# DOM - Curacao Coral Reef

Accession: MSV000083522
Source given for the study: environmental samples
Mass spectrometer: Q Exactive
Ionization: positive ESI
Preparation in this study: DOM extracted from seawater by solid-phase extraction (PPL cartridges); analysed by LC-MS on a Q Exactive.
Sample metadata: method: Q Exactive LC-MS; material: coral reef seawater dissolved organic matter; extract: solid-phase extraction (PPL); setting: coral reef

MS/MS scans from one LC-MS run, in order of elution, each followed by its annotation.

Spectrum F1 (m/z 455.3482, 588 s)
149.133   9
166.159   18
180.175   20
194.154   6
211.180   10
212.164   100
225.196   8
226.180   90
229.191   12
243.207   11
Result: Composition C25H47N2O5+; not identified further.
Fragment ions: m/z 243.207 C13H27N2O2+ | m/z 229.191 C12H25N2O2+ | m/z 226.180 C13H24NO2+ | m/z 225.196 C13H25N2O+ | m/z 212.164 C12H22NO2+ | m/z 211.180 C12H23N2O+ | m/z 194.154 C12H20NO+ | m/z 180.175 C12H22N+ | m/z 166.159 C11H20N+ | m/z 149.133 C11H17+

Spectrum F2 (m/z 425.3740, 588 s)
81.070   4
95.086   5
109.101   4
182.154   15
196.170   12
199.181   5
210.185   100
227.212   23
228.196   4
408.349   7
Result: Tentative composition C25H49N2O3+.
Fragment ions: m/z 227.212 C13H27N2O+ (C12H22O2 lost) | m/z 210.185 C13H24NO+ | m/z 199.181 C11H23N2O+ | m/z 196.170 C12H22NO+ | m/z 182.154 C11H20NO+ | m/z 95.086 C7H11+ | m/z 81.070 C6H9+

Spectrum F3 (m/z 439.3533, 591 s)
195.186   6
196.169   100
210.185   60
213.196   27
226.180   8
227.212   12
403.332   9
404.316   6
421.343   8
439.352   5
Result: Composition C25H47N2O4+; not identified further.
Fragment ions: m/z 439.352 C25H47N2O4+ precursor | m/z 421.343 C25H45N2O3+ (H2O lost) | m/z 404.316 C25H42NO3+ (H2O + NH3 lost) | m/z 403.332 C25H43N2O2+ (2 H2O lost) | m/z 227.212 C13H27N2O+ | m/z 226.180 C13H24NO2+ | m/z 213.196 C12H25N2O+ | m/z 210.185 C13H24NO+ | m/z 196.169 C12H22NO+ | m/z 195.186 C12H23N2+

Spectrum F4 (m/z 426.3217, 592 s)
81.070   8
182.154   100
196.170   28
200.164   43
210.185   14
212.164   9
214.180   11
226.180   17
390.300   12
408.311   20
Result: Composition C24H44NO5+; not identified further.
Fragment ions: m/z 408.311 C24H42NO4+ (H2O lost) | m/z 390.300 C24H40NO3+ (2 H2O lost) | m/z 226.180 C13H24NO2+ | m/z 214.180 C12H24NO2+ | m/z 212.164 C12H22NO2+ | m/z 210.185 C13H24NO+ | m/z 200.164 C11H22NO2+ | m/z 196.170 C12H22NO+ | m/z 182.154 C11H20NO+ | m/z 81.070 C6H9+

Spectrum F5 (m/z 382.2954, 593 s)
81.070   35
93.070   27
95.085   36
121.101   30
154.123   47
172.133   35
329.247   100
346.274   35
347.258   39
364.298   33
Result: Composition C22H40NO4+; not identified further.
Fragment ions: m/z 347.258 C22H35O3+ (H2O + NH3 lost) | m/z 346.274 C22H36NO2+ (2 H2O lost) | m/z 329.247 C22H33O2+ (2 H2O + NH3 lost) | m/z 172.133 C9H18NO2+ | m/z 154.123 C9H16NO+ | m/z 95.085 C7H11+ | m/z 93.070 C7H9+ | m/z 81.070 C6H9+

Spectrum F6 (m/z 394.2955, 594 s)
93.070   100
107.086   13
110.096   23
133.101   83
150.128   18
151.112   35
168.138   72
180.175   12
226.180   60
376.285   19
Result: Composition C23H40NO4+; not identified further. Likely class: Fatty Acyls.
Fragment ions: m/z 376.285 C23H38NO3+ (H2O lost) | m/z 226.180 C13H24NO2+ (C10H16O2 lost) | m/z 180.175 C12H22N+ | m/z 168.138 C10H18NO+ | m/z 151.112 C10H15O+ | m/z 150.128 C10H16N+ | m/z 133.101 C10H13+ | m/z 110.096 C7H12N+ | m/z 107.086 C8H11+ | m/z 93.070 C7H9+

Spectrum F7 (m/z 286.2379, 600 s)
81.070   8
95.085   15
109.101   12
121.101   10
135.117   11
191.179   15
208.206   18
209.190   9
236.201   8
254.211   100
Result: Likely formula C16H31NO3 ([M+H]+, ion C16H32NO3+).
Fragment ions: m/z 254.211 C15H28NO2+ (CH4O lost) | m/z 236.201 C15H26NO+ (CH6O2 lost) | m/z 209.190 C14H25O+ (C2H7NO2 lost) | m/z 208.206 C14H26N+ (C2H6O3 lost) | m/z 191.179 C14H23+ (C2H9NO3 lost) | m/z 135.117 C10H15+ (C6H17NO3 lost) | m/z 109.101 C8H13+ (C8H19NO3 lost) | m/z 95.085 C7H11+ (C9H21NO3 lost) | m/z 81.070 C6H9+

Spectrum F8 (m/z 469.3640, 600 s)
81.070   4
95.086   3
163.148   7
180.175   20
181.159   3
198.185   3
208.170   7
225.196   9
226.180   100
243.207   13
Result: Composition C26H49N2O5+; not identified further.
Fragment ions: m/z 243.207 C13H27N2O2+ | m/z 226.180 C13H24NO2+ | m/z 225.196 C13H25N2O+ | m/z 208.170 C13H22NO+ | m/z 180.175 C12H22N+ | m/z 163.148 C12H19+

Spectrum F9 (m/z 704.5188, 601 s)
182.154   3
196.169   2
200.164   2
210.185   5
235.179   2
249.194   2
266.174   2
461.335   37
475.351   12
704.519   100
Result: Not annotated.

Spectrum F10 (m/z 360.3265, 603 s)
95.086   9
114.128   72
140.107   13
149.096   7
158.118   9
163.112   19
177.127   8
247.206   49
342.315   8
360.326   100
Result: Composition C24H42NO+; not identified further.
Fragment ions: m/z 360.326 C24H42NO+ precursor | m/z 342.315 C24H40N+ (H2O lost) | m/z 247.206 C17H27O+ (C7H15N lost) | m/z 177.127 C12H17O+ (C12H25N lost) | m/z 163.112 C11H15O+ (C13H27N lost) | m/z 149.096 C10H13O+ | m/z 140.107 C8H14NO+ | m/z 114.128 C7H16N+ | m/z 95.086 C7H11+

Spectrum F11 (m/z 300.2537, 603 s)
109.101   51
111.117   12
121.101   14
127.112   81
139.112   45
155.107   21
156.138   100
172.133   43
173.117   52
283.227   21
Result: Composition C17H34NO3+; not identified further.
Fragment ions: m/z 283.227 C17H31O3+ (NH3 lost) | m/z 173.117 C9H17O3+ (C8H17N lost) | m/z 172.133 C9H18NO2+ (C8H16O lost) | m/z 156.138 C9H18NO+ (C8H16O2 lost) | m/z 155.107 C9H15O2+ (C8H19NO lost) | m/z 139.112 C9H15O+ (C8H19NO2 lost) | m/z 127.112 C8H15O+ (C9H19NO2 lost) | m/z 111.117 C8H15+ (C9H19NO3 lost) | m/z 109.101 C8H13+ (C9H21NO3 lost)

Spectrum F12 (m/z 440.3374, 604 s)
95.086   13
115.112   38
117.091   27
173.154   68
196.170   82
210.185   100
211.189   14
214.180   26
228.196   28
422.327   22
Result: Tentative composition C25H46NO5+.
Fragment ions: m/z 422.327 C25H44NO4+ (H2O lost) | m/z 228.196 C13H26NO2+ | m/z 214.180 C12H24NO2+ | m/z 210.185 C13H24NO+ | m/z 196.170 C12H22NO+ | m/z 173.154 C10H21O2+ | m/z 117.091 C6H13O2+ | m/z 115.112 C7H15O+ | m/z 95.086 C7H11+
